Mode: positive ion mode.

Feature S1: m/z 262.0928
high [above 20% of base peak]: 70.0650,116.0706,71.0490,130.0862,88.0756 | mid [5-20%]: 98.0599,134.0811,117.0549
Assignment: Likely formula C10H15NO7 ([M+H]+, ion C10H16NO7+). Class: Carboxylic acids and derivatives. Retention 105 s.
Annotated peaks: 70.0650 C4H8N+; 71.0490 C4H7O+; 88.0756 C4H10NO+; 98.0599 C5H8NO+; 116.0706 C5H10NO2+; 117.0549 C5H9O3+; 130.0862 C6H12NO2+; 134.0811 C5H12NO3+

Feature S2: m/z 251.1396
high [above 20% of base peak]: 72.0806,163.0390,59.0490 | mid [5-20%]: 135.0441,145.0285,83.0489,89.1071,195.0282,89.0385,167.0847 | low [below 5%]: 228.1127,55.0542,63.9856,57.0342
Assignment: Caffeoyl putrescin, NCCCCNC(=O)C=Cc1ccc(O)c(O)c1 or a close isomer (C13H18N2O3, [M+H]+). Class: Cinnamic acids and derivatives. Retention 112 s.
Annotated peaks: 55.0542 C4H7+; 59.0490 C3H7O+; 72.0806 C4H10N+; 83.0489 C5H7O+; 89.0385 C7H5+; 89.1071 C4H13N2+; 135.0441 C8H7O2+; 163.0390 C9H7O3+ (loss of C4H12N2)
Ranked candidates for C13H18N2O3 [M+H]+: Caffeoyl putrescin, NCCCCNC(=O)C=Cc1ccc(O)c(O)c1, p=34%; something else, p=66%

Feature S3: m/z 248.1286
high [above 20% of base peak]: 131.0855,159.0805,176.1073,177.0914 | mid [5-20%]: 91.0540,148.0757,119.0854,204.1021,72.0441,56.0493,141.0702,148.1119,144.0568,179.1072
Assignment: Likely formula C14H17NO3 ([M+H]+, ion C14H18NO3+). Retention 126 s.
Annotated peaks: 56.0493 C3H6N+; 72.0441 C3H6NO+; 91.0540 C7H7+; 119.0854 C9H11+; 131.0855 C10H11+; 141.0702 C11H9+; 148.0757 C9H10NO+; 148.1119 C10H14N+; 159.0805 C11H11O+ (loss of C3H7NO2); 176.1073 C11H14NO+ (loss of C3H4O2); 177.0914 C11H13O2+ (loss of C3H5NO); 179.1072 C11H15O2+ (loss of C3H3NO); 204.1021 C12H14NO2+ (loss of C2H4O)

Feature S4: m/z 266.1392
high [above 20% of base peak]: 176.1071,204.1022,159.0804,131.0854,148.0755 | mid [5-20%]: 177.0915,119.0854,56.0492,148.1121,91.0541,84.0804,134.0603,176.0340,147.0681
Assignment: The ion is C14H20NO4+. Retention 126 s.
Annotated peaks: 56.0492 C3H6N+; 84.0804 C5H10N+; 91.0541 C7H7+; 119.0854 C9H11+; 131.0854 C10H11+; 134.0603 C8H8NO+; 148.0755 C9H10NO+; 148.1121 C10H14N+; 159.0804 C11H11O+; 176.1071 C11H14NO+ (loss of C3H6O3); 177.0915 C11H13O2+ (loss of C3H7NO2); 204.1022 C12H14NO2+ (loss of C2H6O2)

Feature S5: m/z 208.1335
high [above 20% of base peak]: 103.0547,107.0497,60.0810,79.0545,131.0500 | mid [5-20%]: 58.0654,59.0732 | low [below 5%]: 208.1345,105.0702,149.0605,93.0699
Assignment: The ion is C12H18NO2+. Retention 146 s.
Annotated peaks: 58.0654 C3H8N+; 60.0810 C3H10N+; 79.0545 C6H7+; 103.0547 C8H7+; 107.0497 C7H7O+; 131.0500 C9H7O+ (loss of C3H11NO); 208.1345 C12H18NO2+ (precursor)

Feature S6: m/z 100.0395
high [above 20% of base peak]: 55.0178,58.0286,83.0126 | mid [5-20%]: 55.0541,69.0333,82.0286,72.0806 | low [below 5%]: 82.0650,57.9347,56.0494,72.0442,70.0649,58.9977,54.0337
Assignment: The ion is C4H6NO2+. Retention 150 s.
Annotated peaks: 55.0178 C3H3O+ (loss of CH3NO); 58.0286 C2H4NO+ (loss of C2H2O); 82.0286 C4H4NO+ (loss of H2O); 83.0126 C4H3O2+ (loss of NH3)

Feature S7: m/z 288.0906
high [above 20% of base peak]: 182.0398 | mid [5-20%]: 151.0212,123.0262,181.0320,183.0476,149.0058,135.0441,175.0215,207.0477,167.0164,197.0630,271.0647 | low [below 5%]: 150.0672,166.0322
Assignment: The ion is C12H18NO5S+. Class: Phenols. Retention 154 s.
Annotated peaks: 123.0262 C7H7S+; 135.0441 C8H7O2+; 149.0058 C8H5OS+; 151.0212 C8H7OS+; 166.0322 C8H8NOS+; 167.0164 C8H7O2S+; 175.0215 C10H7OS+; 181.0320 C9H9O2S+; 182.0398 C9H10O2S+•; 183.0476 C9H11O2S+; 197.0630 C10H13O2S+ (loss of C2H5NO3); 207.0477 C11H11O2S+ (loss of CH7NO3)

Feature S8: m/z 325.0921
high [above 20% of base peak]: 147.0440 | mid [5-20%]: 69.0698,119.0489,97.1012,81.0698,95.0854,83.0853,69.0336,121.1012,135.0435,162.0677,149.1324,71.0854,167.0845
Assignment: The ion is C15H17O8+. Class: Cinnamic acids and derivatives. Retention 168 s.
Annotated peaks: 69.0336 C4H5O+; 69.0698 C5H9+; 71.0854 C5H11+; 81.0698 C6H9+; 83.0853 C6H11+; 95.0854 C7H11+; 97.1012 C7H13+; 119.0489 C8H7O+; 121.1012 C9H13+; 135.0435 C8H7O2+; 147.0440 C9H7O2+; 167.0845 C13H11+

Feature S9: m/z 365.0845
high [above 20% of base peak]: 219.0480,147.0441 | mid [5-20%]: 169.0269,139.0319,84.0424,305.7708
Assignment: Likely formula C15H18O9 ([M+Na]+, ion C15H18NaO9+). Retention 173 s.
Annotated peaks: 147.0441 C9H7O2+; 219.0480 C6H12NaO7+
Ranked candidates for C15H18O9 [M+Na]+: O=C(C=Cc1ccc(O)cc1)OC(=O)C(O)C(O)C(O)C(O)CO, p=9%; O=C(C=Cc1ccc(O)cc1)OC(C(=O)O)C(O)C(O)C(O)CO (in silico), p=7%; O=C(C=Cc1ccc(O)cc1)OOCC1OC(O)C(O)C(O)C1O (in silico), p=3%; something else, p=81%

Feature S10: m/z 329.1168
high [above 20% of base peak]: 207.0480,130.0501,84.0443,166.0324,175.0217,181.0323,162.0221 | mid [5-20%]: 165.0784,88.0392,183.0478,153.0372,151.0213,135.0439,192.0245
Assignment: Likely formula C14H20N2O5S ([M+H]+, ion C14H21N2O5S+). Class: Carboxylic acids and derivatives. Retention 173 s.
Annotated peaks: 84.0443 C4H6NO+; 88.0392 C3H6NO2+; 130.0501 C5H8NO3+; 135.0439 C8H7O2+; 151.0213 C8H7OS+; 153.0372 C8H9OS+; 162.0221 C5H8NO3S+; 165.0784 C9H11NO2+•; 166.0324 C8H8NOS+; 175.0217 C10H7OS+; 181.0323 C9H9O2S+; 183.0478 C9H11O2S+; 207.0480 C11H11O2S+

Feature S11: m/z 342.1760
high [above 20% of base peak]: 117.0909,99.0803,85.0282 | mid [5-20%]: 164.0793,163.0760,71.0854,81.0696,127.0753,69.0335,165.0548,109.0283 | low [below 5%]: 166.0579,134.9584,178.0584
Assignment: Likely formula C13H24O9 ([M+NH4]+, ion C13H28NO9+). Retention 174 s.
Annotated peaks: 69.0335 C4H5O+; 71.0854 C5H11+; 81.0696 C6H9+; 85.0282 C4H5O2+; 99.0803 C6H11O+; 109.0283 C6H5O2+; 117.0909 C6H13O2+; 127.0753 C7H11O2+; 163.0760 C10H11O2+; 165.0548 C9H9O3+

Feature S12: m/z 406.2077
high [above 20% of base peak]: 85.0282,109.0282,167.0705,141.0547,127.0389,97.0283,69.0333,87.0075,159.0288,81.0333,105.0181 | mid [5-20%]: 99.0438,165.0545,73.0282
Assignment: The ion is C18H32NO9+. Retention 176 s.
Annotated peaks: 69.0333 C4H5O+; 73.0282 C3H5O2+; 81.0333 C5H5O+; 85.0282 C4H5O2+; 87.0075 C3H3O3+; 97.0283 C5H5O2+; 99.0438 C5H7O2+; 105.0181 C3H5O4+; 109.0282 C6H5O2+; 127.0389 C6H7O3+; 141.0547 C7H9O3+; 159.0288 C6H7O5+; 165.0545 C9H9O3+; 167.0705 C9H11O3+

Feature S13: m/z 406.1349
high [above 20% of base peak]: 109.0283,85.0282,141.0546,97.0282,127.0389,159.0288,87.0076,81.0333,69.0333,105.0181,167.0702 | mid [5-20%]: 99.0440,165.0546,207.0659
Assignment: The ion is C16H24NO11+. Class: Organooxygen compounds. Retention 176 s.
Annotated peaks: 69.0333 C4H5O+; 81.0333 C5H5O+; 85.0282 C4H5O2+; 87.0076 C3H3O3+; 97.0282 C5H5O2+; 99.0440 C5H7O2+; 105.0181 C3H5O4+; 109.0283 C6H5O2+; 127.0389 C6H7O3+; 141.0546 C7H9O3+; 159.0288 C6H7O5+; 165.0546 C9H9O3+; 167.0702 C9H11O3+; 207.0659 C11H11O4+

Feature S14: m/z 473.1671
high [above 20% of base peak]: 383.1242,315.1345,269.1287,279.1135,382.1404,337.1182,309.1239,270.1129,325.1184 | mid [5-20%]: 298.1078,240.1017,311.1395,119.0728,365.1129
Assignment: Likely formula C22H24N4O8 ([M+H]+, ion C22H25N4O8+). Class: Carboxylic acids and derivatives. Retention 178 s.
Annotated peaks: 119.0728 C8H9N+•; 240.1017 C15H14NO2+; 269.1287 C16H17N2O2+; 270.1129 C16H16NO3+; 279.1135 C17H15N2O2+; 298.1078 C17H16NO4+; 309.1239 C18H17N2O3+; 311.1395 C18H19N2O3+; 315.1345 C17H19N2O4+; 325.1184 C18H17N2O4+; 337.1182 C19H17N2O4+; 365.1129 C20H17N2O5+; 382.1404 C20H20N3O5+ (loss of C2H5NO3); 383.1242 C20H19N2O6+ (loss of C2H6N2O2)
Ranked candidates for C22H24N4O8 [M+H]+: NC(=O)C(O)C1NC(=O)C(N)Cc2ccc(O)c(c2)Oc2cccc(c2)CC(C(=O)O)NC1=O, p=32%; NC(=O)C(O)C1N=C(O)C(N)Cc2ccc(O)c(c2)Oc2ccc(cc2)CC(C(=O)O)N=C1O, p=12%; something else, p=56%

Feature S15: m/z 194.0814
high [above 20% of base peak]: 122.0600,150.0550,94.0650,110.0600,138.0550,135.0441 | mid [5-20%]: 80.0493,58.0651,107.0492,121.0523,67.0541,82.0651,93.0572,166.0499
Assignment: The ion is C10H12NO3+. Retention 181 s.
Annotated peaks: 58.0651 C3H8N+; 67.0541 C5H7+; 80.0493 C5H6N+; 82.0651 C5H8N+; 94.0650 C6H8N+; 107.0492 C7H7O+ (loss of C3H5NO2); 110.0600 C6H8NO+ (loss of C4H4O2); 122.0600 C7H8NO+ (loss of C3H4O2); 135.0441 C8H7O2+ (loss of C2H5NO); 138.0550 C7H8NO2+ (loss of C3H4O); 150.0550 C8H8NO2+ (loss of C2H4O); 166.0499 C8H8NO3+ (loss of C2H4)

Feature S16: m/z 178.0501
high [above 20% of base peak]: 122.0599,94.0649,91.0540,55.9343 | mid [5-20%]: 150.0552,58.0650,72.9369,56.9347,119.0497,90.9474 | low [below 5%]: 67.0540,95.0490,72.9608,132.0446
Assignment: The ion is C9H8NO3+. Retention 187 s.
Annotated peaks: 91.0540 C7H7+ (loss of C2HNO3); 94.0649 C6H8N+ (loss of C3O3); 119.0497 C8H7O+ (loss of CHNO2); 122.0599 C7H8NO+ (loss of C2O2); 150.0552 C8H8NO2+ (loss of CO)

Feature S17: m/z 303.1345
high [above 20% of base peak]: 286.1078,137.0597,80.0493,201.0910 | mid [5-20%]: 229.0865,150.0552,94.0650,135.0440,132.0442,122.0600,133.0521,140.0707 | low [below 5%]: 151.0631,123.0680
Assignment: The ion is C16H19N2O4+. Retention 187 s.
Annotated peaks: 80.0493 C5H6N+; 94.0650 C6H8N+; 122.0600 C7H8NO+; 132.0442 C8H6NO+; 135.0440 C8H7O2+; 137.0597 C8H9O2+; 140.0707 C7H10NO2+; 150.0552 C8H8NO2+; 201.0910 C13H13O2+; 229.0865 C14H13O3+ (loss of C2H6N2O); 286.1078 C16H16NO4+ (loss of NH3)

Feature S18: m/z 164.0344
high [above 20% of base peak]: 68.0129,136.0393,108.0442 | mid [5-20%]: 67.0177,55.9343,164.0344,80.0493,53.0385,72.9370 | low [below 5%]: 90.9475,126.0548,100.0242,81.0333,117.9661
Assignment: The ion is C8H6NO3+. Retention 193 s.
Annotated peaks: 67.0177 C4H3O+ (loss of C4H3NO2); 68.0129 C3H2NO+ (loss of C5H4O2); 80.0493 C5H6N+ (loss of C3O3); 108.0442 C6H6NO+ (loss of C2O2); 136.0393 C7H6NO2+ (loss of CO); 164.0344 C8H6NO3+ (precursor)

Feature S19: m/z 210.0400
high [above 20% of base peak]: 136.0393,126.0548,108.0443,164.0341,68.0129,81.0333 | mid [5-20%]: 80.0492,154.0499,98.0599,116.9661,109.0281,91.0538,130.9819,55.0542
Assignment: Likely formula C9H7NO5 ([M+H]+, ion C9H8NO5+). Retention 194 s.
Annotated peaks: 68.0129 C3H2NO+; 80.0492 C5H6N+; 81.0333 C5H5O+; 91.0538 C7H7+; 108.0443 C6H6NO+; 109.0281 C6H5O2+; 126.0548 C6H8NO2+ (loss of C3O3); 136.0393 C7H6NO2+ (loss of C2H2O3); 154.0499 C7H8NO3+ (loss of C2O2); 164.0341 C8H6NO3+ (loss of CH2O2)

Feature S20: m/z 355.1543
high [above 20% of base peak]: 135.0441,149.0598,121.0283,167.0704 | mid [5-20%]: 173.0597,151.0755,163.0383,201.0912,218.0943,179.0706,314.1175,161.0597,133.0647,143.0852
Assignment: The ion is C21H23O5+. Retention 196 s.
Annotated peaks: 121.0283 C7H5O2+; 133.0647 C9H9O+; 135.0441 C8H7O2+; 143.0852 C11H11+; 149.0598 C9H9O2+; 151.0755 C9H11O2+; 161.0597 C10H9O2+; 163.0383 C9H7O3+; 167.0704 C9H11O3+; 173.0597 C11H9O2+; 179.0706 C10H11O3+; 201.0912 C13H13O2+; 218.0943 C13H14O3+•

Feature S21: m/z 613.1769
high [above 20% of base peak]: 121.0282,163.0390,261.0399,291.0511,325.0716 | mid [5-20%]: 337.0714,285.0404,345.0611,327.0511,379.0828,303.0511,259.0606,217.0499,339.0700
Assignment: Likely formula C27H32O16 ([M+H]+, ion C27H33O16+). Retention 197 s.
Annotated peaks: 121.0282 C7H5O2+; 163.0390 C9H7O3+; 217.0499 C12H9O4+; 259.0606 C14H11O5+; 261.0399 C13H9O6+; 337.0714 C19H13O6+; 339.0700 C15H15O9+; 345.0611 C17H13O8+
Ranked candidates for C27H32O16 [M+H]+: O=C(CC(=O)c1c(O)c(C2OC(CO)C(O)C(O)C2O)c(O)c(C2OC(CO)C(O)C(O)C2O)c1O)c1ccc(O)cc1, p=48%; O=C1CC(O)(c2ccc(O)cc2)Oc2c1c(O)c(C1OC(CO)C(O)C(O)C1O)c(O)c2C1OC(CO)C(O)C(O)C1O, p=11%; something else, p=41%

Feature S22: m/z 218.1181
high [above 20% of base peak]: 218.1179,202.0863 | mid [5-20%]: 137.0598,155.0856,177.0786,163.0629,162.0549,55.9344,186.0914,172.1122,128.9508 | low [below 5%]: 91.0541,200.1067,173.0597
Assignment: The ion is C13H16NO2+. Retention 205 s.
Annotated peaks: 91.0541 C7H7+; 137.0598 C8H9O2+ (loss of C5H7N); 155.0856 C12H11+ (loss of CH5NO2); 162.0549 C9H8NO2+ (loss of C4H8); 163.0629 C9H9NO2+•; 172.1122 C12H14N+ (loss of CH2O2); 173.0597 C11H9O2+ (loss of C2H7N); 177.0786 C10H11NO2+•; 186.0914 C12H12NO+ (loss of CH4O); 200.1067 C13H14NO+ (loss of H2O); 202.0863 C12H12NO2+ (loss of CH4); 218.1179 C13H16NO2+ (precursor)

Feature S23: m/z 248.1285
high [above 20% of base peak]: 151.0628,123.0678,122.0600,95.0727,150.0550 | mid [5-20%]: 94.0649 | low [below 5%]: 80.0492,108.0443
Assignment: Likely formula C14H17NO3 ([M+H]+, ion C14H18NO3+). Retention 222 s.
Annotated peaks: 94.0649 C6H8N+; 122.0600 C7H8NO+; 123.0678 C7H9NO+•; 150.0550 C8H8NO2+ (loss of C6H10O); 151.0628 C8H9NO2+•
Ranked candidates for C14H17NO3 [M+H]+: Cc1ncc2c(c1O)C(C1CCCCC1=O)OC2, p=28%; C#CCOc1c(C)ncc2c1COC(C)(C)OC2, p=5%; something else, p=67%

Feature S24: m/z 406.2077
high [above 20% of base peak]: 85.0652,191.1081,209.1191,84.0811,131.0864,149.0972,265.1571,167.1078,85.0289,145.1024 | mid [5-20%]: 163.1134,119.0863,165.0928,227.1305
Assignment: The ion is C18H32NO9+. Class: Fatty Acyls. Retention 227 s.
Annotated peaks: 85.0289 C4H5O2+; 85.0652 C5H9O+; 119.0863 C9H11+; 209.1191 C15H15N+•; 227.1305 C15H17NO+•

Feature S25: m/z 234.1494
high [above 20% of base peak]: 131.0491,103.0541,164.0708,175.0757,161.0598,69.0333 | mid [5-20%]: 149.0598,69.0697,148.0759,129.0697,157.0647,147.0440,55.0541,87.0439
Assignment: The ion is C14H20NO2+. Retention 230 s.
Annotated peaks: 55.0541 C4H7+; 69.0333 C4H5O+; 69.0697 C5H9+; 87.0439 C4H7O2+; 103.0541 C8H7+; 129.0697 C10H9+; 131.0491 C9H7O+; 147.0440 C9H7O2+ (loss of C5H13N); 148.0759 C9H10NO+ (loss of C5H10O); 149.0598 C9H9O2+ (loss of C5H11N); 157.0647 C11H9O+ (loss of C3H11NO); 161.0598 C10H9O2+ (loss of C4H11N); 164.0708 C9H10NO2+ (loss of C5H10); 175.0757 C11H11O2+ (loss of C3H9N)

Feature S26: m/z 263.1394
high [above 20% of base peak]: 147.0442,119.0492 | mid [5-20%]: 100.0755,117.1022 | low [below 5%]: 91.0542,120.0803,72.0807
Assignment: The ion is C14H19N2O3+. Retention 231 s.
Annotated peaks: 91.0542 C7H7+; 100.0755 C5H10NO+; 117.1022 C5H13N2O+; 119.0492 C8H7O+; 147.0442 C9H7O2+

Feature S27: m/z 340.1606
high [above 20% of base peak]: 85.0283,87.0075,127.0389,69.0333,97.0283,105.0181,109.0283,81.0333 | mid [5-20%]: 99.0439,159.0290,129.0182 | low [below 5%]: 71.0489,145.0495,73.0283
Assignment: Likely formula C13H22O9 ([M+NH4]+, ion C13H26NO9+). Retention 233 s.
Annotated peaks: 69.0333 C4H5O+; 71.0489 C4H7O+; 81.0333 C5H5O+; 85.0283 C4H5O2+; 87.0075 C3H3O3+; 97.0283 C5H5O2+; 99.0439 C5H7O2+; 105.0181 C3H5O4+; 109.0283 C6H5O2+; 127.0389 C6H7O3+; 129.0182 C5H5O4+; 145.0495 C6H9O4+; 159.0290 C6H7O5+
Ranked candidates for C13H22O9 [M+NH4]+: CCCCOC1OC(COC(=O)CC(=O)O)C(O)C(O)C1O (in silico), p=11%; CC(C)COC1OC(COC(=O)CC(=O)O)C(O)C(O)C1O (in silico), p=3%; something else, p=86%

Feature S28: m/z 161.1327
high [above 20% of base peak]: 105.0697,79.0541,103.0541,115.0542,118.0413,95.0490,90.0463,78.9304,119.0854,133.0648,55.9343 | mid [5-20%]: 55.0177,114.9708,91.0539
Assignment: The ion is C12H17+. Retention 238 s.
Annotated peaks: 79.0541 C6H7+ (loss of C6H10); 90.0463 C7H6+•; 91.0539 C7H7+ (loss of C5H10); 103.0541 C8H7+ (loss of C4H10); 105.0697 C8H9+ (loss of C4H8); 119.0854 C9H11+ (loss of C3H6)

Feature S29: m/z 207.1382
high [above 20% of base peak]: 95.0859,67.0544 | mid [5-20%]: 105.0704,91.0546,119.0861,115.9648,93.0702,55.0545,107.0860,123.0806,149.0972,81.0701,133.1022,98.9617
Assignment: The ion is C13H19O2+. Retention 240 s.
Annotated peaks: 55.0545 C4H7+; 67.0544 C5H7+; 81.0701 C6H9+; 91.0546 C7H7+; 93.0702 C7H9+; 95.0859 C7H11+; 105.0704 C8H9+; 107.0860 C8H11+; 119.0861 C9H11+ (loss of C4H8O2); 123.0806 C8H11O+ (loss of C5H8O)

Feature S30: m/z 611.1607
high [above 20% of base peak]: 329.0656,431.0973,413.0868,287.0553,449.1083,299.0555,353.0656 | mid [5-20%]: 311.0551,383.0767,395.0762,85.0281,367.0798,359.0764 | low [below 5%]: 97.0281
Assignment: The ion is C27H31O16+. Class: Flavonoids. Retention 244 s.
Annotated peaks: 85.0281 C4H5O2+; 97.0281 C5H5O2+; 287.0553 C15H11O6+; 299.0555 C16H11O6+; 311.0551 C17H11O6+; 329.0656 C17H13O7+; 353.0656 C19H13O7+; 359.0764 C18H15O8+; 367.0798 C20H15O7+; 383.0767 C20H15O8+; 413.0868 C21H17O9+; 431.0973 C21H19O10+; 449.1083 C21H21O11+

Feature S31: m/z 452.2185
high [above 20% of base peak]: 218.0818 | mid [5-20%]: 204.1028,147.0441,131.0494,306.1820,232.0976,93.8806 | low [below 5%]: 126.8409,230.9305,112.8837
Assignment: The ion is C25H30N3O5+. Retention 253 s.
Annotated peaks: 131.0494 C9H7O+; 147.0441 C9H7O2+; 218.0818 C12H12NO3+
Ranked candidates for C25H29N3O5 [M+H]+: O=C(C=Cc1ccc(O)cc1)NCCCCNCCCNC(=O)C=CC1=CC(=O)C(=O)C=C1 (in silico), p=16%; something else, p=84%

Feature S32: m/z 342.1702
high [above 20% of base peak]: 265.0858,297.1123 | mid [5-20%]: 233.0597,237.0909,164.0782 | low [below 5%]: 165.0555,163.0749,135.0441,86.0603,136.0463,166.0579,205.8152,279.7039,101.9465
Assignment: Likely formula C20H24NO4 ([M]+, ion C20H24NO4+). Class: Aporphines. Retention 254 s.
Annotated peaks: 163.0749 C10H11O2+; 237.0909 C16H13O2+; 265.0858 C17H13O3+ (loss of C3H11NO); 297.1123 C18H17O4+ (loss of C2H7N)
Ranked candidates: Magnoflorine, COc1cc2c3c(c1[O-])-c1c(ccc(OC)c1O)CC3[N+](C)(C)CC2 as [M+H]+, p=19%; COc1cc2c(cc1O)CC1c3c(cc(O)c(OC)c3-2)CC[N+]1(C)C as [M]+, p=4%; CCN1CCc2cc(OC)c(O)c3c2C1Cc1cc(O)c(OC)cc1-3 as [M+H]+, p=4%; CCN1CCc2cc(O)c(OC)c3c2C1Cc1cc(O)c(OC)cc1-3 as [M+H]+, p=3%; COc1cc2c(cc1O)-c1c(O)c(OC)cc3c1C(C2)[N+](C)(C)CC3 as [M]+ (in silico), p=3%; something else, p=67%

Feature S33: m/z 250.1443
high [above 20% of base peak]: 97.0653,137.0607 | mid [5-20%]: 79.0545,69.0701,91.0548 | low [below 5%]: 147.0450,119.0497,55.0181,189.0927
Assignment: The ion is C14H20NO3+. Retention 255 s.
Annotated peaks: 69.0701 C5H9+; 79.0545 C6H7+; 91.0548 C7H7+; 97.0653 C6H9O+

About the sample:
Organism: Piper
Acquired on: Orbitrap ID-X
Preparation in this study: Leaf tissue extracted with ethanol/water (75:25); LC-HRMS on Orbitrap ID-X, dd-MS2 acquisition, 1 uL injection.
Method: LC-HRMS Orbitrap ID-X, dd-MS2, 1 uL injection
Material: leaf
Extract: ethanol/water 75:25
Study: Piper Plants LC-HRMS Screening
Keywords: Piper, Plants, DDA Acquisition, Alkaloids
